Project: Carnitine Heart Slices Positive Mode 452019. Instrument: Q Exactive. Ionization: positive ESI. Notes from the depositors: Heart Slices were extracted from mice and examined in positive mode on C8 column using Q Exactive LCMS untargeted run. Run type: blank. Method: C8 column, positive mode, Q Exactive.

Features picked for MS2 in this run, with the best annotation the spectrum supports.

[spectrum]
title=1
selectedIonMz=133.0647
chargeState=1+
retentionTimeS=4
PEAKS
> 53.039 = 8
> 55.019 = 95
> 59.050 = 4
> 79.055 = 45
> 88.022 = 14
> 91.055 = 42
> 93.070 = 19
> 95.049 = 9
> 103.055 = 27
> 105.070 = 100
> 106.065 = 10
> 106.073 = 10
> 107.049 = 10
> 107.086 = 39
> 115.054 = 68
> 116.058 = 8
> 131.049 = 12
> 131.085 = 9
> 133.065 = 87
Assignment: Ion formula C9H9O+; adduct and structure open.
Annotated peaks: 133.065 precursor | 115.054 C9H7+ loss of H2O | 107.049 C7H7O+ loss of C2H2 | 105.070 C8H9+ loss of CO | 103.055 C8H7+ loss of CH2O | 95.049 C6H7O+ loss of C3H2 | 91.055 C7H7+ loss of C2H2O | 79.055 C6H7+ loss of C3H2O | 55.019 C3H3O+ loss of C6H6 | 53.039 C4H5+ loss of C5H4O

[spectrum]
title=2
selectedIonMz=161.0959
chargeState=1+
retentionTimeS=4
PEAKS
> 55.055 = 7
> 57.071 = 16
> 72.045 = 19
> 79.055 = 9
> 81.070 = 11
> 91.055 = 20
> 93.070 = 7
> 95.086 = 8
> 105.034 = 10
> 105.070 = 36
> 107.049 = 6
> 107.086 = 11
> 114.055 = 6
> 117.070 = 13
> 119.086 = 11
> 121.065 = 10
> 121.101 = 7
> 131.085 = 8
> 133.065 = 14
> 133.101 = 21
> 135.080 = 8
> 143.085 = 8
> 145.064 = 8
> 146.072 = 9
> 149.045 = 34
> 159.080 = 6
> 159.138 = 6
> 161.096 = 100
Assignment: Ion formula C11H13O+; adduct and structure open.
Annotated peaks: 161.096 precursor | 146.072 C10H10O+• | 145.064 C10H9O+ loss of CH4 | 143.085 C11H11+ loss of H2O | 135.080 C9H11O+ loss of C2H2 | 133.101 C10H13+ loss of CO | 133.065 C9H9O+ loss of C2H4 | 131.085 C10H11+ loss of CH2O | 121.065 C8H9O+ loss of C3H4 | 119.086 C9H11+ loss of C2H2O | 117.070 C9H9+ loss of C2H4O | 107.086 C8H11+ loss of C3H2O | 107.049 C7H7O+ loss of C4H6 | 105.070 C8H9+ loss of C3H4O | 105.034 C7H5O+ loss of C4H8 | 95.086 C7H11+ loss of C4H2O | 93.070 C7H9+ loss of C4H4O | 91.055 C7H7+ loss of C4H6O | 81.070 C6H9+ loss of C5H4O | 79.055 C6H7+ loss of C5H6O | 57.071 C4H9+ loss of C7H4O | 55.055 C4H7+ loss of C7H6O

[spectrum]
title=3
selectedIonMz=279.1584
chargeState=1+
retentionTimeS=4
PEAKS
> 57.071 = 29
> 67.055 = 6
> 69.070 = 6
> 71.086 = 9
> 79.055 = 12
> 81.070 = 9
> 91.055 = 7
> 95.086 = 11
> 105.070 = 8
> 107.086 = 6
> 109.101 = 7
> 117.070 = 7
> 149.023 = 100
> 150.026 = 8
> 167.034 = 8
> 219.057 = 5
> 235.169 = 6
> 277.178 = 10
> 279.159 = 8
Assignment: C16H23O4+; most likely C16H22O4 as [M+H]+. No structure assigned. Likely class: Benzene and substituted derivatives.
Annotated peaks: 279.159 precursor | 235.169 C15H23O2+ loss of CO2 | 167.034 C8H7O4+ loss of C8H16 | 149.023 C8H5O3+ loss of C8H18O | 117.070 C9H9+ loss of C7H14O4 | 109.101 C8H13+ loss of C8H10O4 | 107.086 C8H11+ loss of C8H12O4 | 105.070 C8H9+ loss of C8H14O4 | 95.086 C7H11+ loss of C9H12O4 | 91.055 C7H7+ loss of C9H16O4 | 81.070 C6H9+ loss of C10H14O4 | 79.055 C6H7+ | 71.086 C5H11+ | 69.070 C5H9+ | 67.055 C5H7+ | 57.071 C4H9+
Structure candidates for C16H22O4 [M+H]+, most likely first: Dibutyl phthalate, CCCCOC(=O)c1ccccc1C(=O)OCCCC: 16% | Octyl hydrogen phthalate, CCCCCCCCOC(=O)c1ccccc1C(=O)O: 6% | Dibutyl terephthalate, CCCCOC(=O)c1ccc(C(=O)OCCCC)cc1: 6% | MEHP, CCCCC(CC)COC(=O)c1ccccc1C(=O)O: 5% | Diisobutyl phthalate, CC(C)COC(=O)c1ccccc1C(=O)OCC(C)C: 5% | none of these: 62%

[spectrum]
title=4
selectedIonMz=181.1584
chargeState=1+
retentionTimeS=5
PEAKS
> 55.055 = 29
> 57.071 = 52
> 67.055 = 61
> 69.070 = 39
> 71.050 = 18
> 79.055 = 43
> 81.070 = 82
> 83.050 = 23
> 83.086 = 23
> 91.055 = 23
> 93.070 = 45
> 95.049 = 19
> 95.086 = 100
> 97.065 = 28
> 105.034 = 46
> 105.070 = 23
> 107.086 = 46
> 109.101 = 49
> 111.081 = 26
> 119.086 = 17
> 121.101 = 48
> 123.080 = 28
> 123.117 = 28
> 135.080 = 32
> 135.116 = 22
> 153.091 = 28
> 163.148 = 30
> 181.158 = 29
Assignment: Ion formula C12H21O+; adduct and structure open.
Annotated peaks: 181.158 precursor | 163.148 C12H19+ loss of H2O | 135.116 C10H15+ loss of C2H6O | 123.117 C9H15+ loss of C3H6O | 123.080 C8H11O+ loss of C4H10 | 121.101 C9H13+ loss of C3H8O | 119.086 C9H11+ loss of C3H10O | 111.081 C7H11O+ loss of C5H10 | 109.101 C8H13+ loss of C4H8O | 107.086 C8H11+ loss of C4H10O | 97.065 C6H9O+ loss of C6H12 | 95.086 C7H11+ loss of C5H10O | 95.049 C6H7O+ loss of C6H14 | 93.070 C7H9+ loss of C5H12O | 91.055 C7H7+ loss of C5H14O | 83.086 C6H11+ loss of C6H10O | 83.050 C5H7O+ loss of C7H14 | 81.070 C6H9+ loss of C6H12O | 79.055 C6H7+ loss of C6H14O | 71.050 C4H7O+ loss of C8H14 | 69.070 C5H9+ loss of C7H12O | 67.055 C5H7+ loss of C7H14O | 57.071 C4H9+ loss of C8H12O | 55.055 C4H7+ loss of C8H14O

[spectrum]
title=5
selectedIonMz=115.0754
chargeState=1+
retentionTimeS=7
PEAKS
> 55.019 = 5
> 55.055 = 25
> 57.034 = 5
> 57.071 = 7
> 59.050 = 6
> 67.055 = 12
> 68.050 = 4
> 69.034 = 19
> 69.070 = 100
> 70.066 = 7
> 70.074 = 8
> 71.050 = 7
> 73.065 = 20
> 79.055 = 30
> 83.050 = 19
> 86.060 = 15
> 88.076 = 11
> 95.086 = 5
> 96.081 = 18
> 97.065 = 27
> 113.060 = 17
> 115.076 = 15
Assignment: C6H11O2+; most likely C6H10O2 as [M+H]+. No structure assigned.
Annotated peaks: 115.076 precursor | 97.065 C6H9O+ loss of H2O | 83.050 C5H7O+ loss of CH4O | 79.055 C6H7+ loss of 2 H2O | 73.065 C4H9O+ loss of C2H2O | 71.050 C4H7O+ loss of C2H4O | 69.070 C5H9+ loss of CH2O2 | 69.034 C4H5O+ loss of C2H6O | 67.055 C5H7+ loss of CH4O2 | 59.050 C3H7O+ loss of C3H4O | 57.071 C4H9+ loss of C2H2O2 | 57.034 C3H5O+ loss of C3H6O | 55.055 C4H7+ loss of C2H4O2 | 55.019 C3H3O+ loss of C3H8O

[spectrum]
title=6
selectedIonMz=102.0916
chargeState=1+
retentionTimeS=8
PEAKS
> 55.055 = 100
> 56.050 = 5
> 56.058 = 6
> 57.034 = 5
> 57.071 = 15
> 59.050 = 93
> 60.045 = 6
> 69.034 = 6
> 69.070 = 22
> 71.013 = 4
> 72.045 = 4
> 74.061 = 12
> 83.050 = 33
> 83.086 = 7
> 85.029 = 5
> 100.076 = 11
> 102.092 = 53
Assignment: Ion formula C5H12NO+; adduct and structure open.
Annotated peaks: 102.092 precursor | 74.061 C3H8NO+ loss of C2H4 | 72.045 C3H6NO+ loss of C2H6 | 60.045 C2H6NO+ loss of C3H6 | 59.050 C3H7O+ loss of C2H5N | 57.071 C4H9+ loss of CH3NO | 57.034 C3H5O+ loss of C2H7N | 56.050 C3H6N+ loss of C2H6O | 55.055 C4H7+ loss of CH5NO

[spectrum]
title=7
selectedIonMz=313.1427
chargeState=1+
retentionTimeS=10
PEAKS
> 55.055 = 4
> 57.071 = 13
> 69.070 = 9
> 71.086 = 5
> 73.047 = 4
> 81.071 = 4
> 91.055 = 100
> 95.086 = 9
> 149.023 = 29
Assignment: [M+H]+ of C19H20O4: Benzyl butyl phthalate, CCCCOC(=O)c1ccccc1C(=O)OCc1ccccc1, or an isomer much like it. Likely class: Benzene and substituted derivatives.
Annotated peaks: 149.023 C8H5O3+ loss of C11H16O | 95.086 C7H11+ | 91.055 C7H7+ | 81.071 C6H9+ | 71.086 C5H11+ | 69.070 C5H9+ | 57.071 C4H9+ | 55.055 C4H7+
Structure candidates for C19H20O4 [M+H]+, most likely first: Benzyl butyl phthalate, CCCCOC(=O)c1ccccc1C(=O)OCc1ccccc1: 90% | none of these: 10%

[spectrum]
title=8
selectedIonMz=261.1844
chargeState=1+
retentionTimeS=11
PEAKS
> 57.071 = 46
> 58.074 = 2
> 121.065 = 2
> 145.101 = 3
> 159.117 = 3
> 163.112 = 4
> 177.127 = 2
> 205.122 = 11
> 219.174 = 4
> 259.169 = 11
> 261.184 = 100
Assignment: C17H25O2+; most likely C17H24O2 as [M+H]+. No structure assigned.
Annotated peaks: 261.184 precursor | 219.174 C15H23O+ loss of C2H2O | 205.122 C13H17O2+ loss of C4H8 | 177.127 C12H17O+ loss of C5H8O | 163.112 C11H15O+ loss of C6H10O | 159.117 C12H15+ loss of C5H10O2 | 145.101 C11H13+ loss of C6H12O2 | 121.065 C8H9O+ loss of C9H16O | 57.071 C4H9+

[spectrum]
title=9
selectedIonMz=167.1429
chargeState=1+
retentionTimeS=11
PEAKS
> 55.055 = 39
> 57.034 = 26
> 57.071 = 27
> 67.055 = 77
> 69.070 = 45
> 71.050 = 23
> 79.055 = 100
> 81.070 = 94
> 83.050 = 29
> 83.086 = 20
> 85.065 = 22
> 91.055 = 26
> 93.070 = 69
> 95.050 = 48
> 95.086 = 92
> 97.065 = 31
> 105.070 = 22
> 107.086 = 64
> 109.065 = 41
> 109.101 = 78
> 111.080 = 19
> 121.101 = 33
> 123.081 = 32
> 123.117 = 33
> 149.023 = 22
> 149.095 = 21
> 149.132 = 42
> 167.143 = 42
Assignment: C11H19O+; most likely C11H18O as [M+H]+. No structure assigned.
Annotated peaks: 167.143 precursor | 149.132 C11H17+ loss of H2O | 123.117 C9H15+ loss of C2H4O | 123.081 C8H11O+ loss of C3H8 | 121.101 C9H13+ loss of C2H6O | 111.080 C7H11O+ loss of C4H8 | 109.101 C8H13+ loss of C3H6O | 109.065 C7H9O+ loss of C4H10 | 107.086 C8H11+ loss of C3H8O | 105.070 C8H9+ loss of C3H10O | 97.065 C6H9O+ loss of C5H10 | 95.086 C7H11+ loss of C4H8O | 95.050 C6H7O+ loss of C5H12 | 93.070 C7H9+ loss of C4H10O | 91.055 C7H7+ loss of C4H12O | 85.065 C5H9O+ loss of C6H10 | 83.086 C6H11+ loss of C5H8O | 83.050 C5H7O+ loss of C6H12 | 81.070 C6H9+ loss of C5H10O | 79.055 C6H7+ loss of C5H12O | 71.050 C4H7O+ loss of C7H12 | 69.070 C5H9+ loss of C6H10O | 67.055 C5H7+ loss of C6H12O | 57.071 C4H9+ loss of C7H10O | 57.034 C3H5O+ loss of C8H14 | 55.055 C4H7+ loss of C7H12O
Structure candidates for C11H18O [M+H]+, most likely first: undeca-1,3,5-trien-1-ol, CCCCCC=CC=CC=CO: 23% | undec-4-en-1-yn-3-ol, C#CC(O)C=CCCCCCC: 11% | none of these: 66%

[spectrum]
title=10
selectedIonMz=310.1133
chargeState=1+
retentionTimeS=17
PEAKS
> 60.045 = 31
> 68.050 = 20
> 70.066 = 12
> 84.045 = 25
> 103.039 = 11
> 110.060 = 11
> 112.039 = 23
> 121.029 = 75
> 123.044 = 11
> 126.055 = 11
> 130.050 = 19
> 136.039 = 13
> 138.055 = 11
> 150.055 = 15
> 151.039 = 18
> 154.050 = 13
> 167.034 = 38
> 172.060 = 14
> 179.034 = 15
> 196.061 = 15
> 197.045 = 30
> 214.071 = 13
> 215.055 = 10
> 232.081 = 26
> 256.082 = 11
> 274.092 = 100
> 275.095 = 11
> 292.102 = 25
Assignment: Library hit: N-acetylneuraminate; C11H19NO9; [M+H]+; CC(=O)NC1C(O)CC(O)(C(=O)O)OC1C(O)C(O)CO. Ambiguous: Aceneuramic acid (CC(=O)NC(C(O)CC(=O)C(=O)O)C(O)C(O)C(O)CO) fits too. (Organooxygen compounds).
Annotated peaks: 292.102 C11H18NO8+ loss of H2O | 274.092 C11H16NO7+ loss of 2 H2O | 256.082 C11H14NO6+ loss of 3 H2O | 232.081 C9H14NO6+ loss of C2H6O3 | 215.055 C9H11O6+ loss of C2H9NO3 | 214.071 C9H12NO5+ loss of C2H8O4 | 197.045 C9H9O5+ loss of C2H11NO4 | 196.061 C9H10NO4+ loss of C2H10O5 | 179.034 C9H7O4+ loss of C2H13NO5 | 172.060 C7H10NO4+ loss of C4H10O5 | 167.034 C8H7O4+ loss of C3H13NO5 | 154.050 C7H8NO3+ loss of C4H12O6 | 151.039 C8H7O3+ loss of C3H13NO6 | 150.055 C8H8NO2+ loss of C3H12O7 | 138.055 C7H8NO2+ loss of C4H12O7 | 136.039 C7H6NO2+ loss of C4H14O7 | 130.050 C5H8NO3+ loss of C6H12O6 | 126.055 C6H8NO2+ loss of C5H12O7 | 123.044 C7H7O2+ loss of C4H13NO7 | 121.029 C7H5O2+ loss of C4H15NO7 | 112.039 C5H6NO2+ loss of C6H14O7 | 110.060 C6H8NO+ | 103.039 C4H7O3+ | 84.045 C4H6NO+ | 68.050 C4H6N+ | 60.045 C2H6NO+

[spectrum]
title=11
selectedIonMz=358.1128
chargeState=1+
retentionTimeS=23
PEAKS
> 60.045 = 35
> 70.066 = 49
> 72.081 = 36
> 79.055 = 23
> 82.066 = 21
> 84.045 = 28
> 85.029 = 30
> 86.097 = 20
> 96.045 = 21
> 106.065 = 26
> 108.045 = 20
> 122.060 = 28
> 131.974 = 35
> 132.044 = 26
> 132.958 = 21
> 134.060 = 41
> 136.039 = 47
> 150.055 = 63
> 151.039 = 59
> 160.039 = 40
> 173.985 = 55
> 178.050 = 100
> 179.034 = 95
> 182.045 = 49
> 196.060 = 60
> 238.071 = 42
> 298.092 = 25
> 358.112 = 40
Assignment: Ion formula C15H20NO9+; adduct and structure open. Likely class: Carboxylic acids and derivatives.
Annotated peaks: 358.112 precursor | 298.092 C13H16NO7+ loss of C2H4O2 | 238.071 C11H12NO5+ loss of C4H8O4 | 196.060 C9H10NO4+ loss of C6H10O5 | 182.045 C8H8NO4+ loss of C7H12O5 | 179.034 C9H7O4+ loss of C6H13NO5 | 178.050 C9H8NO3+ loss of C6H12O6 | 160.039 C9H6NO2+ loss of C6H14O7 | 151.039 C8H7O3+ | 150.055 C8H8NO2+ | 136.039 C7H6NO2+ | 134.060 C8H8NO+ | 132.044 C8H6NO+ | 122.060 C7H8NO+ | 108.045 C6H6NO+ | 106.065 C7H8N+ | 96.045 C5H6NO+ | 86.097 C5H12N+ | 85.029 C4H5O2+ | 84.045 C4H6NO+ | 82.066 C5H8N+ | 79.055 C6H7+ | 72.081 C4H10N+ | 70.066 C4H8N+ | 60.045 C2H6NO+

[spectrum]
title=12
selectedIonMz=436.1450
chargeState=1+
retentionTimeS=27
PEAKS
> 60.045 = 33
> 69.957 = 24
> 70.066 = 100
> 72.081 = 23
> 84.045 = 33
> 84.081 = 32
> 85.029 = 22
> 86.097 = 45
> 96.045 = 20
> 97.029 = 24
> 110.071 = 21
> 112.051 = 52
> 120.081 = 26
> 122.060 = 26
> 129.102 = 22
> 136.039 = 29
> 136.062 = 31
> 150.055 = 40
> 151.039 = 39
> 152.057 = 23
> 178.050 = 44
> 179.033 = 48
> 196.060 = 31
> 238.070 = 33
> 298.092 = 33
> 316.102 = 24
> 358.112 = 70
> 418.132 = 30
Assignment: C17H26NO12+; most likely C17H25NO12 as [M+H]+. No structure assigned.
Annotated peaks: 358.112 C15H20NO9+ loss of C2H6O3 | 316.102 C13H18NO8+ loss of C4H8O4 | 298.092 C13H16NO7+ loss of C4H10O5 | 238.070 C11H12NO5+ loss of C6H14O7 | 196.060 C9H10NO4+ | 179.033 C9H7O4+ | 178.050 C9H8NO3+ | 152.057 C4H10NO5+ | 151.039 C8H7O3+ | 150.055 C8H8NO2+ | 136.039 C7H6NO2+ | 122.060 C7H8NO+ | 120.081 C8H10N+ | 97.029 C5H5O2+ | 96.045 C5H6NO+ | 86.097 C5H12N+ | 85.029 C4H5O2+ | 84.081 C5H10N+ | 84.045 C4H6NO+ | 72.081 C4H10N+ | 70.066 C4H8N+ | 60.045 C2H6NO+
Structure candidates for C17H25NO12 [M+H]+, most likely first: CC(=O)NC1C(O)CC(O)(C(=O)O)OC1C(OC(C)=O)C(COC(C)=O)OC(C)=O: 44% | CC(=O)NC1C(OC(C)=O)CC(O)(C(=O)O)OC1C(OC(C)=O)C(O)COC(C)=O: 12% | CC(=O)NC1C(OC(C)=O)CC(O)(C(=O)O)OC1C(O)C(COC(C)=O)OC(C)=O: 10% | none of these: 34%

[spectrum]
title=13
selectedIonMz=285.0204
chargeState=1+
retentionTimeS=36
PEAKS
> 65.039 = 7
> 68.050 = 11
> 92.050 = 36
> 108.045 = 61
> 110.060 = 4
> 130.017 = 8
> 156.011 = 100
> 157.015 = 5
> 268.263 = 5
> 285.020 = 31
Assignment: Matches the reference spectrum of Sulfachloropyridazine. Formula C10H9ClN4O2S, ion [M+H]+, structure n1nc(Cl)ccc1NS(=O)(=O)c1ccc(N)cc1. The isomer Sulfaclozine (Nc1ccc(S(=O)(=O)Nc2cncc(Cl)n2)cc1) fits about as well. Compound class: Benzenoids / Benzene and substituted derivatives.
Annotated peaks: 285.020 precursor | 156.011 C6H6NO2S+ loss of C4H4ClN3 | 130.017 C4H5ClN3+ loss of C6H5NO2S | 110.060 C6H8NO+ loss of C4H2ClN3OS | 108.045 C6H6NO+ loss of C4H4ClN3OS | 92.050 C6H6N+ loss of C4H4ClN3O2S | 68.050 C4H6N+ | 65.039 C5H5+

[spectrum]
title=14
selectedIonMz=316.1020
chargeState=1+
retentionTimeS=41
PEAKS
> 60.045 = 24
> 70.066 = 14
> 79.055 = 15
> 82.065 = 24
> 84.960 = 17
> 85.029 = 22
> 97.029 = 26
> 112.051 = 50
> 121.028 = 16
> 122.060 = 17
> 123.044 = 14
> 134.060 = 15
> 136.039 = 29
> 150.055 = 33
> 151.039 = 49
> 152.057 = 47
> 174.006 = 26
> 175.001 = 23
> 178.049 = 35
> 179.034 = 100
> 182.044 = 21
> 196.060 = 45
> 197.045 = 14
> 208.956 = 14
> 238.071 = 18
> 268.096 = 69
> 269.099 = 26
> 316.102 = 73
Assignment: Ion formula C13H18NO8+; adduct and structure open. Possibly formed in the source.
Annotated peaks: 316.102 precursor | 238.071 C11H12NO5+ loss of C2H6O3 | 197.045 C9H9O5+ loss of C4H9NO3 | 196.060 C9H10NO4+ loss of C4H8O4 | 182.044 C8H8NO4+ loss of C5H10O4 | 179.034 C9H7O4+ loss of C4H11NO4 | 178.049 C9H8NO3+ loss of C4H10O5 | 151.039 C8H7O3+ loss of C5H11NO5 | 150.055 C8H8NO2+ loss of C5H10O6 | 136.039 C7H6NO2+ loss of C6H12O6 | 134.060 C8H8NO+ loss of C5H10O7 | 123.044 C7H7O2+ loss of C6H11NO6 | 122.060 C7H8NO+ loss of C6H10O7 | 121.028 C7H5O2+ loss of C6H13NO6 | 97.029 C5H5O2+ | 85.029 C4H5O2+ | 82.065 C5H8N+ | 79.055 C6H7+ | 70.066 C4H8N+ | 60.045 C2H6NO+

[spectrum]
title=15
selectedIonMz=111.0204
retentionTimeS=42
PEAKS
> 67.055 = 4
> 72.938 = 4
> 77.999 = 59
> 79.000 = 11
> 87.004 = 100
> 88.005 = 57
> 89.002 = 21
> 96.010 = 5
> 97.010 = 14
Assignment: Not annotated.

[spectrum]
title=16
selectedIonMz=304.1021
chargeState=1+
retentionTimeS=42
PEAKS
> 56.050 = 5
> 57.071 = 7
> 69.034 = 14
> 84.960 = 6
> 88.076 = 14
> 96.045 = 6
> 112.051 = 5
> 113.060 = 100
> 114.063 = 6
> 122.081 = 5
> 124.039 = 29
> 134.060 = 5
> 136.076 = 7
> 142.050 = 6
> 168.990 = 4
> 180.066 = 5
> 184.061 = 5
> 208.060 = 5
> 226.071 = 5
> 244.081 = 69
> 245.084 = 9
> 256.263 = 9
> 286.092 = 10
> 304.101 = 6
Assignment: Ion formula C12H18NO8+; adduct and structure open.
Annotated peaks: 304.101 precursor | 286.092 C12H16NO7+ loss of H2O | 244.081 C10H14NO6+ loss of C2H4O2 | 226.071 C10H12NO5+ loss of C2H6O3 | 208.060 C10H10NO4+ loss of C2H8O4 | 184.061 C8H10NO4+ loss of C4H8O4 | 180.066 C9H10NO3+ loss of C3H8O5 | 142.050 C6H8NO3+ loss of C6H10O5 | 136.076 C8H10NO+ loss of C4H8O7 | 134.060 C8H8NO+ loss of C4H10O7 | 124.039 C6H6NO2+ loss of C6H12O6 | 122.081 C4H12NO3+ loss of C8H6O5 | 113.060 C6H9O2+ loss of C6H9NO6 | 96.045 C5H6NO+ | 88.076 C4H10NO+ | 69.034 C4H5O+ | 57.071 C4H9+ | 56.050 C3H6N+

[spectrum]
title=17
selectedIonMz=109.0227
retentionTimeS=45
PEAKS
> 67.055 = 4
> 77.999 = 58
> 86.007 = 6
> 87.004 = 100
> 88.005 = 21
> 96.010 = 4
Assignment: Unassigned.

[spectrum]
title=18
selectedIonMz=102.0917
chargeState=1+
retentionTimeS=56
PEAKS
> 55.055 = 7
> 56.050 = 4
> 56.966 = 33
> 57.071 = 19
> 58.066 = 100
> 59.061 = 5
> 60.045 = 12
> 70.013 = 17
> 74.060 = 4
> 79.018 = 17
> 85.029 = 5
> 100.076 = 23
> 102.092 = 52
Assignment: Ion formula C5H12NO+; adduct and structure open.
Annotated peaks: 102.092 precursor | 74.060 C3H8NO+ loss of C2H4 | 60.045 C2H6NO+ loss of C3H6 | 58.066 C3H8N+ loss of C2H4O | 57.071 C4H9+ loss of CH3NO | 56.050 C3H6N+ loss of C2H6O | 55.055 C4H7+ loss of CH5NO

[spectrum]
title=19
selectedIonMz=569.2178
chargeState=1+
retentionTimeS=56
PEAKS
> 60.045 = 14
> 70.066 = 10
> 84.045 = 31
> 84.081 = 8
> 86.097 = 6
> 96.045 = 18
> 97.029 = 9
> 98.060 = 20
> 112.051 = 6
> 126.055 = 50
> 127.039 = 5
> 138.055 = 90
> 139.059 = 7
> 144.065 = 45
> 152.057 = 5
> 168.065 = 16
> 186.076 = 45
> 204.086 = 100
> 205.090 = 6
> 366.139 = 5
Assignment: Ion formula C22H37N2O15+; adduct and structure open. Likely class: Organooxygen compounds.
Annotated peaks: 366.139 C14H24NO10+ | 204.086 C8H14NO5+ | 186.076 C8H12NO4+ | 168.065 C8H10NO3+ | 152.057 C4H10NO5+ | 144.065 C6H10NO3+ | 138.055 C7H8NO2+ | 127.039 C6H7O3+ | 126.055 C6H8NO2+ | 98.060 C5H8NO+ | 97.029 C5H5O2+ | 96.045 C5H6NO+ | 86.097 C5H12N+ | 84.081 C5H10N+ | 84.045 C4H6NO+ | 70.066 C4H8N+ | 60.045 C2H6NO+

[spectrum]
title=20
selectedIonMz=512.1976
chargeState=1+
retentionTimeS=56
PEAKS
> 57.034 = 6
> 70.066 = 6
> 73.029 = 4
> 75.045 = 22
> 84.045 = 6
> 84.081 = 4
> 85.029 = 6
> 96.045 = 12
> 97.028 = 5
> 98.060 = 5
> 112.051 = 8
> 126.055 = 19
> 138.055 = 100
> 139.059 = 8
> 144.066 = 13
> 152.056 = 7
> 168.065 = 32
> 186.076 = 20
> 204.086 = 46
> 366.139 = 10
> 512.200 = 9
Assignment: Ion formula C20H34NO14+; adduct and structure open. Likely class: Organooxygen compounds.
Annotated peaks: 512.200 precursor | 366.139 C14H24NO10+ loss of C6H10O4 | 204.086 C8H14NO5+ | 186.076 C8H12NO4+ | 168.065 C8H10NO3+ | 152.056 C4H10NO5+ | 144.066 C6H10NO3+ | 138.055 C7H8NO2+ | 126.055 C6H8NO2+ | 98.060 C5H8NO+ | 97.028 C5H5O2+ | 96.045 C5H6NO+ | 85.029 C4H5O2+ | 84.081 C5H10N+ | 84.045 C4H6NO+ | 75.045 C3H7O2+ | 73.029 C3H5O2+ | 70.066 C4H8N+ | 57.034 C3H5O+

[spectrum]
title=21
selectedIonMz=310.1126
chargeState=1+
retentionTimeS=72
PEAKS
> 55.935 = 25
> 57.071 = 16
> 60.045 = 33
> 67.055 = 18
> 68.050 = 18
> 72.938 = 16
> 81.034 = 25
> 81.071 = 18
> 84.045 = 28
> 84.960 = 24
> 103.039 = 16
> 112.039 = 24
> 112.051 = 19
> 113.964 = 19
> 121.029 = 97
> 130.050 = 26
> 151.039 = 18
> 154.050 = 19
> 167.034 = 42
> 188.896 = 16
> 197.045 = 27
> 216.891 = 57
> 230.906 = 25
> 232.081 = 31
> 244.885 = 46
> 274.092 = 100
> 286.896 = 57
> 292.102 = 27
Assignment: Ion formula C11H20NO9+; adduct and structure open. Another ion of the same compound would help confirm this.
Annotated peaks: 274.092 C11H16NO7+ loss of 2 H2O | 232.081 C9H14NO6+ loss of C2H6O3 | 197.045 C9H9O5+ loss of C2H11NO4 | 167.034 C8H7O4+ loss of C3H13NO5 | 154.050 C7H8NO3+ loss of C4H12O6 | 151.039 C8H7O3+ loss of C3H13NO6 | 130.050 C5H8NO3+ loss of C6H12O6 | 121.029 C7H5O2+ loss of C4H15NO7 | 112.039 C5H6NO2+ loss of C6H14O7 | 103.039 C4H7O3+ | 84.045 C4H6NO+ | 81.071 C6H9+ | 81.034 C5H5O+ | 68.050 C4H6N+ | 67.055 C5H7+ | 60.045 C2H6NO+ | 57.071 C4H9+

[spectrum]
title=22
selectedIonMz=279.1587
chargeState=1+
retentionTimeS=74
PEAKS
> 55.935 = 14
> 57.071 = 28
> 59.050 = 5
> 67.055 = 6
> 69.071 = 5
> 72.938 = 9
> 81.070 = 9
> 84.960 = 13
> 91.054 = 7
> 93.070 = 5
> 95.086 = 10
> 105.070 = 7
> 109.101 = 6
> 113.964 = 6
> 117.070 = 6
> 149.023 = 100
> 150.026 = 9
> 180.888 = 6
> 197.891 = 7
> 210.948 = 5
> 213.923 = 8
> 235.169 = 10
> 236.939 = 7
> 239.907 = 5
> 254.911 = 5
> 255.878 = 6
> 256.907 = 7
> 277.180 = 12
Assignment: Ion formula C16H23O4+; adduct and structure open. Likely class: Benzene and substituted derivatives.
Annotated peaks: 235.169 C15H23O2+ loss of CO2 | 149.023 C8H5O3+ loss of C8H18O | 117.070 C9H9+ loss of C7H14O4 | 109.101 C8H13+ loss of C8H10O4 | 105.070 C8H9+ loss of C8H14O4 | 95.086 C7H11+ loss of C9H12O4 | 93.070 C7H9+ loss of C9H14O4 | 91.054 C7H7+ loss of C9H16O4 | 81.070 C6H9+ loss of C10H14O4 | 69.071 C5H9+ | 67.055 C5H7+ | 59.050 C3H7O+ | 57.071 C4H9+
Structure candidates for C16H22O4 [M+H]+, most likely first: Dibutyl phthalate, CCCCOC(=O)c1ccccc1C(=O)OCCCC: 7% | Diisobutyl phthalate, CC(C)COC(=O)c1ccccc1C(=O)OCC(C)C: 3% | none of these: 90%
